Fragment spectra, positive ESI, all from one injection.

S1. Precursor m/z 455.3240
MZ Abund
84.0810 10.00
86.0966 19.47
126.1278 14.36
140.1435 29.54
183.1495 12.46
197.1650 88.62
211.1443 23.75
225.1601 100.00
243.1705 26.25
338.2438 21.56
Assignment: C23H43N4O5+; most likely C23H42N4O5 as [M+H]+. No structure assigned. RT 3.1 min.
Peaks:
  84.0810 = C5H10N+
  86.0966 = C5H12N+
  126.1278 = C8H16N+
  140.1435 = C9H18N+
  183.1495 = C10H19N2O+
  197.1650 = C11H21N2O+
  211.1443 = C11H19N2O2+
  225.1601 = C12H21N2O2+
  243.1705 = C12H23N2O3+
  338.2438 = C18H32N3O3+

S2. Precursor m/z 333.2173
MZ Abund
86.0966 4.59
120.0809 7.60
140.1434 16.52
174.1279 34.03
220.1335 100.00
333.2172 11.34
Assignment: Level 4: C19H28N2O3 | [M+H]+. RT 3.3 min.
Peaks:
  86.0966 = C5H12N+
  120.0809 = C8H10N+
  140.1434 = C9H18N+
  174.1279 = C12H16N+
  220.1335 = C13H18NO2+
  333.2172 = C19H29N2O3+ (precursor)

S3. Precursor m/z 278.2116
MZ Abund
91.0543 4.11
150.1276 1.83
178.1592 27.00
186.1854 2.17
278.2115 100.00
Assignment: Composition C17H28NO2+; not identified further. RT 3.0 min.
Peaks:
  91.0543 = C7H7+
  150.1276 = C10H16N+
  178.1592 = C12H20N+
  186.1854 = C11H24NO+ (C6H4O lost)
  278.2115 = C17H28NO2+ (precursor)

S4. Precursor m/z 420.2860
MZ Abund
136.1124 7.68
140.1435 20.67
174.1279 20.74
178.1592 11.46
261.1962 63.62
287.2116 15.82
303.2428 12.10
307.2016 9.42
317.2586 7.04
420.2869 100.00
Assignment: C23H38N3O4+; most likely C23H37N3O4 as [M+H]+. No structure assigned. RT 3.2 min.
Peaks:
  136.1124 = C9H14N+
  140.1435 = C9H18N+
  174.1279 = C12H16N+
  178.1592 = C12H20N+
  261.1962 = C16H25N2O+
  287.2116 = C18H27N2O+
  303.2428 = C19H31N2O+
  307.2016 = C17H27N2O3+
  317.2586 = C20H33N2O+
  420.2869 = C23H38N3O4+ (precursor)

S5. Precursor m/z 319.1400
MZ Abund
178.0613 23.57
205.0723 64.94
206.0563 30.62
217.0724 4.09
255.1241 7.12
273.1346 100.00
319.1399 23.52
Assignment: C15H19N4O4+; most likely C15H18N4O4 as [M+H]+. No structure assigned. Class: Carboxylic acids and derivatives. RT 3.2 min.
Ranked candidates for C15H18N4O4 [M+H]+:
  CCC(C)C(NC(=O)c1ccc2nc(C)[nH]c(=O)c2n1)C(=O)O (in silico) 0.15
  not listed 0.85
Peaks:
  178.0613 = C8H8N3O2+
  205.0723 = C9H9N4O2+
  206.0563 = C9H8N3O3+
  217.0724 = C10H9N4O2+
  255.1241 = C14H15N4O+ (CH2O2 + H2O lost)
  273.1346 = C14H17N4O2+ (CH2O2 lost)
  319.1399 = C15H19N4O4+ (precursor)

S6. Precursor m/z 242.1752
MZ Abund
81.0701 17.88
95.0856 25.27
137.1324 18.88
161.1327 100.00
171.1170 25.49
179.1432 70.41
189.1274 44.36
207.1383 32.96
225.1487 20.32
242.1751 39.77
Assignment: Composition C13H24NO3+; not identified further. RT 3.3 min.
Peaks:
  81.0701 = C6H9+
  95.0856 = C7H11+
  137.1324 = C10H17+
  161.1327 = C12H17+ (CH7NO3 lost)
  171.1170 = C13H15+ (H9NO3 lost)
  179.1432 = C12H19O+ (CH5NO2 lost)
  189.1274 = C13H17O+ (2 H2O + NH3 lost)
  207.1383 = C13H19O2+ (H2O + NH3 lost)
  225.1487 = C13H21O3+ (NH3 lost)
  242.1751 = C13H24NO3+ (precursor)

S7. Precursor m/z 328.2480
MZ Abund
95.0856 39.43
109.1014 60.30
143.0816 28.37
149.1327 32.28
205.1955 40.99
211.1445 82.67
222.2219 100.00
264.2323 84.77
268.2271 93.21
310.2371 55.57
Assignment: C18H34NO4+; most likely C18H33NO4 as [M+H]+. No structure assigned. Class: Carboxylic acids and derivatives. RT 3.2 min.
Peaks:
  95.0856 = C7H11+
  109.1014 = C8H13+
  149.1327 = C11H17+
  205.1955 = C15H25+
  222.2219 = C15H28N+
  264.2323 = C17H30NO+ (CH2O2 + H2O lost)
  268.2271 = C16H30NO2+ (C2H4O2 lost)
  310.2371 = C18H32NO3+ (H2O lost)

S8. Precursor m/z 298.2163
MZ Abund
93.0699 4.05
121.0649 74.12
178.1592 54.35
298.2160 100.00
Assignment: C20H28NO+; most likely C20H27NO as [M+H]+. No structure assigned. Class: Benzene and substituted derivatives. RT 3.3 min.
Ranked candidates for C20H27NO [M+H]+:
  4-[2-(6-phenylhexylamino)ethyl]phenol, Oc1ccc(CCNCCCCCCc2ccccc2)cc1 0.48
  not listed 0.52
Peaks:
  93.0699 = C7H9+
  121.0649 = C8H9O+
  178.1592 = C12H20N+
  298.2160 = C20H28NO+ (precursor)

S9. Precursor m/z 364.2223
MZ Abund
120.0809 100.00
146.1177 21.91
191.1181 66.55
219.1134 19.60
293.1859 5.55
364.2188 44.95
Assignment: C19H30N3O4+; most likely C19H29N3O4 as [M+H]+. No structure assigned. RT 3.2 min.
Ranked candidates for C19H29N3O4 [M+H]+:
  COC(=O)C(CC(C)C)NC(=O)C(Cc1ccccc1)NC(=O)C(C)N (in silico) 0.14
  not listed 0.86
Peaks:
  120.0809 = C8H10N+
  146.1177 = C7H16NO2+
  191.1181 = C11H15N2O+
  219.1134 = C12H15N2O2+
  293.1859 = C16H25N2O3+ (C3H5NO lost)

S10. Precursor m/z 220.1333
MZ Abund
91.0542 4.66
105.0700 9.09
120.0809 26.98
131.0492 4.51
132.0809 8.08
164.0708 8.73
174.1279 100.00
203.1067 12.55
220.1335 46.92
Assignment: Composition C13H18NO2+; not identified further. Class: Carboxylic acids and derivatives. RT 3.3 min.
Peaks:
  91.0542 = C7H7+
  105.0700 = C8H9+
  120.0809 = C8H10N+
  131.0492 = C9H7O+ (C4H11NO lost)
  132.0809 = C9H10N+ (C4H8O2 lost)
  164.0708 = C9H10NO2+ (C4H8 lost)
  174.1279 = C12H16N+ (CH2O2 lost)
  203.1067 = C13H15O2+ (NH3 lost)
  220.1335 = C13H18NO2+ (precursor)

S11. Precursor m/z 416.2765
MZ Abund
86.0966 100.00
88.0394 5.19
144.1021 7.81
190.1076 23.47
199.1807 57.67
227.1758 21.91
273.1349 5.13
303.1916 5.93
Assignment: C20H38N3O6+; most likely C20H37N3O6 as [M+H]+. No structure assigned. Class: Polypeptides. RT 3.2 min.
Peaks:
  86.0966 = C5H12N+
  88.0394 = C3H6NO2+
  144.1021 = C7H14NO2+
  190.1076 = C8H16NO4+
  199.1807 = C11H23N2O+
  227.1758 = C12H23N2O2+
  273.1349 = C13H21O6+
  303.1916 = C14H27N2O5+

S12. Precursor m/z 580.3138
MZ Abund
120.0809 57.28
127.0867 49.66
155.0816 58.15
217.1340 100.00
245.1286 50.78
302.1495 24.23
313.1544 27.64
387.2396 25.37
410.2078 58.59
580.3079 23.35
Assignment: C31H42N5O6+; most likely C31H41N5O6 as [M+H]+. No structure assigned. Class: Polypeptides. RT 3.2 min.
Peaks:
  120.0809 = C8H10N+
  127.0867 = C6H11N2O+
  155.0816 = C7H11N2O2+
  217.1340 = C13H17N2O+
  245.1286 = C14H17N2O2+
  302.1495 = C16H20N3O3+
  313.1544 = C18H21N2O3+
  387.2396 = C21H31N4O3+
  410.2078 = C23H28N3O4+
  580.3079 = C31H42N5O6+ (precursor)

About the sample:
Organism: Amycolatopsis
MS platform: Q-Exactive
Preparation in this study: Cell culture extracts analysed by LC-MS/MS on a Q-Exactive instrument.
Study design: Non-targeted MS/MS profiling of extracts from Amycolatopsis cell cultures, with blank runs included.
This injection: material: cell culture extract; method: Q-Exactive LC-MS/MS
Study: Amycolatopsis Extracts
